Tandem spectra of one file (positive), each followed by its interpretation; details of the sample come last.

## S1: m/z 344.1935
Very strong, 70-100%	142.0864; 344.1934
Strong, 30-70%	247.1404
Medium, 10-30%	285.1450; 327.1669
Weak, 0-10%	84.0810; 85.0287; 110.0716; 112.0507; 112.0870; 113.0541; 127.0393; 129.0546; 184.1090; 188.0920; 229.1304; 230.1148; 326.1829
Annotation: C14H26N5O5+; most likely C14H25N5O5 as [M+H]+. No structure assigned. It comes off at 34 s.
Chance of each structure for C14H25N5O5 [M+H]+: CC(NC(CCCNC(=N)N)C(=O)O)C(=O)N1CCCC1C(=O)O (in silico): 0.07; CC(NC(CCCNC(=N)N)C(=O)N1CCCC1C(=O)O)C(=O)O (in silico): 0.03; none of these: 0.90
Peak formulas, by exact mass: 344.1934: C14H26N5O5+ (precursor); 327.1669: C14H23N4O5+ loss of NH3; 285.1450: C13H21N2O5+ loss of CH5N3; 247.1404: C9H19N4O4+ loss of C5H7NO; 142.0864: C7H12NO2+; 129.0546: C6H9O3+; 112.0870: C5H10N3+; 112.0507: C4H6N3O+; 110.0716: C5H8N3+; 85.0287: C4H5O2+; 84.0810: C5H10N+

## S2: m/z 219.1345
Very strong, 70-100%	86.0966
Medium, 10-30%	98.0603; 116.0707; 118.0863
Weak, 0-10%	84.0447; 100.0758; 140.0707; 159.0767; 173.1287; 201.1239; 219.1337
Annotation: C9H19N2O4+; most likely C9H18N2O4 as [M+H]+. No structure assigned. It comes off at 36 s.
Chance of each structure for C9H18N2O4 [M+H]+: Leu-Ser, CC(C)CC(N)C(=O)NC(CO)C(=O)O: 0.20; none of these: 0.80
Peak formulas, by exact mass: 219.1337: C9H19N2O4+ (precursor); 201.1239: C9H17N2O3+ loss of H2O; 173.1287: C8H17N2O2+ loss of CH2O2; 159.0767: C6H11N2O3+ loss of C3H8O; 140.0707: C7H10NO2+ loss of C2H9NO2; 118.0863: C5H12NO2+ loss of C4H7NO2; 116.0707: C5H10NO2+ loss of C4H9NO2; 98.0603: C5H8NO+ loss of C4H11NO3; 86.0966: C5H12N+ loss of C4H7NO4

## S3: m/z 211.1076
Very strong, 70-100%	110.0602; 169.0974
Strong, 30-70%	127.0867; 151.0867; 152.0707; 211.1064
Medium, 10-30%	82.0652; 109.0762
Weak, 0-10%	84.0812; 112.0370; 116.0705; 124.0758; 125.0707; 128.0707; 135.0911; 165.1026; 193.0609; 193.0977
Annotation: No annotation. It comes off at 36 s.

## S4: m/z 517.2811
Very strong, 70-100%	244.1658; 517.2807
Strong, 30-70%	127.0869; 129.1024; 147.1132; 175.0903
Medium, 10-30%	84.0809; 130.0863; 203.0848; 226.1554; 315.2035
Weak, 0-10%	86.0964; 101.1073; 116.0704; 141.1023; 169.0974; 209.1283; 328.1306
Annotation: C22H41N6O6S+; most likely C22H40N6O6S as [M+H]+. No structure assigned. It comes off at 38 s.
Chance of each structure for C22H40N6O6S [M+H]+: CSCCC(NC(=O)C(C)N)C(=O)NC(C)C(=O)N1CCCC1C(=O)NC(CCCCN)C(=O)O (in silico): 0.19; none of these: 0.81
Peak formulas, by exact mass: 517.2807: C22H41N6O6S+ (precursor); 315.2035: C14H27N4O4+; 244.1658: C11H22N3O3+; 226.1554: C11H20N3O2+; 209.1283: C11H17N2O2+; 203.0848: C8H15N2O2S+; 175.0903: C7H15N2OS+; 169.0974: C8H13N2O2+; 147.1132: C6H15N2O2+; 141.1023: C7H13N2O+; 130.0863: C6H12NO2+; 129.1024: C6H13N2O+; 127.0869: C6H11N2O+; 101.1073: C5H13N2+; 86.0964: C5H12N+; 84.0809: C5H10N+

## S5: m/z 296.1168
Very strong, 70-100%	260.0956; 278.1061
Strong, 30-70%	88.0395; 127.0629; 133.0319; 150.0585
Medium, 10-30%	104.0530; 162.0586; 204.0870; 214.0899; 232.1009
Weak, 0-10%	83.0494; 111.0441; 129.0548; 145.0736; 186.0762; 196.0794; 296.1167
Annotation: C11H22NO6S+; most likely C11H21NO6S as [M+H]+. No structure assigned. It comes off at 39 s.
Chance of each structure for C11H21NO6S [M+H]+: CSCCC(NCC1(O)OC(C)C(O)C1O)C(=O)O (in silico): 0.15; CSCCC(NC1OC(C)C(O)C(O)C1O)C(=O)O (in silico): 0.04; none of these: 0.81
Peak formulas, by exact mass: 296.1167: C11H22NO6S+ (precursor); 278.1061: C11H20NO5S+ loss of H2O; 260.0956: C11H18NO4S+ loss of 2 H2O; 232.1009: C10H18NO3S+ loss of CH2O2 + H2O; 214.0899: C10H16NO2S+ loss of CH6O4; 204.0870: C8H14NO5+ loss of C3H8OS; 196.0794: C10H14NOS+ loss of CH8O5; 186.0762: C8H12NO4+ loss of C3H10O2S; 162.0586: C6H12NO2S+ loss of C5H10O4; 150.0585: C5H12NO2S+ loss of C6H10O4; 133.0319: C5H9O2S+ loss of C6H13NO4; 129.0548: C6H9O3+ loss of C5H13NO3S; 111.0441: C6H7O2+ loss of C5H15NO4S; 104.0530: C4H10NS+ loss of C7H12O6; 88.0395: C3H6NO2+; 83.0494: C5H7O+

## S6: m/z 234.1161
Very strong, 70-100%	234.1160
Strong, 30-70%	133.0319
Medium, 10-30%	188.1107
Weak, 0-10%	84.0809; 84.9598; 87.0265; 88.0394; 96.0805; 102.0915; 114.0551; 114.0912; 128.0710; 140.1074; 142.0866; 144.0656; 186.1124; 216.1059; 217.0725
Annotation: C10H20NO3S+; most likely C10H19NO3S as [M+H]+. No structure assigned. Likely class: Carboxylic acids and derivatives. It comes off at 41 s.
Peak formulas, by exact mass: 234.1160: C10H20NO3S+ (precursor); 216.1059: C10H18NO2S+ loss of H2O; 188.1107: C9H18NOS+ loss of CH2O2; 186.1124: C9H16NO3+ loss of CH4S; 144.0656: C6H10NO3+ loss of C4H10S; 142.0866: C7H12NO2+ loss of C3H8OS; 140.1074: C8H14NO+ loss of C2H6O2S; 133.0319: C5H9O2S+ loss of C5H11NO; 114.0912: C6H12NO+ loss of C4H8O2S; 102.0915: C5H12NO+ loss of C5H8O2S; 88.0394: C3H6NO2+ loss of C7H14OS; 87.0265: C4H7S+ loss of C6H13NO3; 84.0809: C5H10N+ loss of C5H10O3S

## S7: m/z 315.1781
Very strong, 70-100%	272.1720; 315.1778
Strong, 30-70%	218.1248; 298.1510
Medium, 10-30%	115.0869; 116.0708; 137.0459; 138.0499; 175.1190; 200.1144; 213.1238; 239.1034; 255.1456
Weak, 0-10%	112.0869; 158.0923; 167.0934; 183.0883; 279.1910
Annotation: C12H23N6O4+; most likely C12H22N6O4 as [M+H]+. No structure assigned. Likely class: Polypeptides. It comes off at 42 s.
Peak formulas, by exact mass: 315.1778: C12H23N6O4+ (precursor); 298.1510: C12H20N5O4+ loss of NH3; 272.1720: C11H22N5O3+ loss of HNCO; 255.1456: C11H19N4O3+ loss of CH4N2O; 218.1248: C7H16N5O3+ loss of C5H7NO; 213.1238: C10H17N2O3+ loss of C2H6N4O; 200.1144: C7H14N5O2+ loss of C5H9NO2; 183.0883: C7H11N4O2+ loss of C5H12N2O2; 175.1190: C6H15N4O2+ loss of C6H8N2O2; 167.0934: C7H11N4O+ loss of C5H12N2O3; 158.0923: C6H12N3O2+ loss of C6H11N3O2; 137.0459: C5H5N4O+ loss of C7H18N2O3; 116.0708: C5H10NO2+ loss of C7H13N5O2; 115.0869: C5H11N2O+; 112.0869: C5H10N3+

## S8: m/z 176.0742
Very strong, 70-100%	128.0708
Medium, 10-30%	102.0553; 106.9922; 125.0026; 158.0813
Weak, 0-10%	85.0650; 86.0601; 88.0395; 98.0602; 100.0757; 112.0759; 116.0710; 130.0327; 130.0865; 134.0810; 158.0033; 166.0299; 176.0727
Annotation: The ion is C7H14NO2S+. Possibly formed in the source. It comes off at 43 s.
Peak formulas, by exact mass: 176.0727: C7H14NO2S+ (precursor); 128.0708: C6H10NO2+ loss of CH4S; 116.0710: C5H10NO2+ loss of C2H4S; 102.0553: C4H8NO2+ loss of C3H6S; 88.0395: C3H6NO2+ loss of C4H8S

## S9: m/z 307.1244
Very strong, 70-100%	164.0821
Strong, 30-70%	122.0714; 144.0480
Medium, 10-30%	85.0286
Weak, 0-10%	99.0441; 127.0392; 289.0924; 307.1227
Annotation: C14H19N4O2S+; most likely C14H19N4O2S as [M]+. No structure assigned. It comes off at 44 s.
Chance of each structure for C14H19N4O2S [M]+: CC(=O)Nc1nc(C)ncc1C[n+]1csc(CCO)c1C (in silico): 0.20; CC(=O)OCCc1sc[n+](Cc2cnc(C)nc2N)c1C: 0.09; CC(=O)Nc1ccc(C[n+]2csc(CCO)c2C)c(N)n1: 0.03; none of these: 0.68
Peak formulas, by exact mass: 307.1227: C14H19N4O2S+ (precursor); 164.0821: C8H10N3O+ loss of C6H9NOS; 144.0480: C6H10NOS+ loss of C8H9N3O; 122.0714: C6H8N3+ loss of C8H11NO2S; 85.0286: C4H5O2+

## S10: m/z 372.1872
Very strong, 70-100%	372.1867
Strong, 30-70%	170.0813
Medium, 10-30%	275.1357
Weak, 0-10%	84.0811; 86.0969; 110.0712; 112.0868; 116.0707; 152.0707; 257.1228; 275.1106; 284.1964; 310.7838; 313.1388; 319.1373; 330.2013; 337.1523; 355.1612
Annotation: C15H26N5O6+; most likely C15H25N5O6 as [M+H]+. No structure assigned. It comes off at 44 s.
Peak formulas, by exact mass: 372.1867: C15H26N5O6+ (precursor); 355.1612: C15H23N4O6+ loss of NH3; 337.1523: C15H21N4O5+ loss of H2O + NH3; 284.1964: C14H26N3O3+ loss of CN2O3; 275.1357: C10H19N4O5+ loss of C5H7NO; 170.0813: C8H12NO3+; 152.0707: C8H10NO2+; 116.0707: C5H10NO2+; 112.0868: C5H10N3+; 110.0712: C5H8N3+; 84.0811: C5H10N+

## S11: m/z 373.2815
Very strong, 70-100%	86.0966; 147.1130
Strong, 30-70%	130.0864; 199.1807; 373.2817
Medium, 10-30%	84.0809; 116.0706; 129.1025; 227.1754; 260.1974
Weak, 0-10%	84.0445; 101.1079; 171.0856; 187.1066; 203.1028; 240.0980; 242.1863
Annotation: Level 2: isoleucylisoleucyllysine | C18H36N4O4 | [M+H]+ | CCC(C)C(N)C(=O)NC(C(=O)NC(CCCCN)C(=O)O)C(C)CC Stereochemistry is not determined. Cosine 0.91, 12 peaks. It comes off at 46 s.
Peak formulas, by exact mass: 373.2817: C18H37N4O4+ (precursor); 260.1974: C12H26N3O3+ loss of C6H11NO; 242.1863: C12H24N3O2+ loss of C6H13NO2; 227.1754: C12H23N2O2+ loss of C6H14N2O2; 199.1807: C11H23N2O+ loss of C7H14N2O3; 147.1130: C6H15N2O2+; 130.0864: C6H12NO2+; 129.1025: C6H13N2O+; 116.0706: C5H10NO2+; 101.1079: C5H13N2+; 86.0966: C5H12N+; 84.0809: C5H10N+; 84.0445: C4H6NO+

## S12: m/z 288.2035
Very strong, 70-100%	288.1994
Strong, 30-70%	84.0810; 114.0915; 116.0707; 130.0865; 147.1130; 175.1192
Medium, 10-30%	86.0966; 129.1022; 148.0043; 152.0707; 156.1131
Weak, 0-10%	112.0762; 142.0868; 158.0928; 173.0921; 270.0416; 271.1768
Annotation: Unassigned. It comes off at 46 s.

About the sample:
Species: Mus musculus
MS platform: Q Exactive
Material: feces
Data set: IHCair BSH mouse fecal QE
